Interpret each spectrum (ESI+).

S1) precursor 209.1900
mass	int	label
209.189	100.0	C14H25O+ (precursor)
153.127	10.5	C10H17O+ (loss of C4H8)
125.096	8.3	C8H13O+ (loss of C6H12)
135.116	6.6	C10H15+ (loss of C4H10O)
95.085	6.3	C7H11+ (loss of C7H14O)
109.101	4.0	C8H13+ (loss of C6H12O)
167.143	3.1	C11H19O+ (loss of C3H6)
121.101	2.8	C9H13+ (loss of C5H12O)
191.179	2.8	C14H23+ (loss of H2O)
151.148	2.6	C11H19+ (loss of C3H6O)
The ion is C14H25O+. RT = 11.7 min

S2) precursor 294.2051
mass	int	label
277.179	100.0	C17H25O3+ (loss of NH3)
221.094	59.6
276.333	47.4
238.216	11.1	C15H28NO+ (loss of C2O2)
109.115	7.5
258.302	7.2
195.190	6.7
128.116	6.1
222.099	6.1
127.080	5.0
The ion is C17H28NO3+. RT = 13.1 min

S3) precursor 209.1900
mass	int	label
209.189	100.0	C14H25O+ (precursor)
139.111	67.9	C9H15O+ (loss of C5H10)
125.096	29.7	C8H13O+ (loss of C6H12)
111.080	26.0	C7H11O+ (loss of C7H14)
153.127	25.5	C10H17O+ (loss of C4H8)
97.064	23.7	C6H9O+ (loss of C8H16)
121.101	11.1	C9H13+ (loss of C5H12O)
191.179	9.5	C14H23+ (loss of H2O)
135.116	8.6	C10H15+ (loss of C4H10O)
107.085	6.2	C8H11+ (loss of C6H14O)
The ion is C14H25O+. RT = 14.4 min

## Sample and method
Sample origin: Homo sapiens
Mass spectrometer: LTQ Orbitrap Velos
Treatment: icMERS-CoV infection
Time: 24 h
Method: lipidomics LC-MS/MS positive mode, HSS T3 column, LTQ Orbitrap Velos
Material: primary human airway epithelial cells
Project: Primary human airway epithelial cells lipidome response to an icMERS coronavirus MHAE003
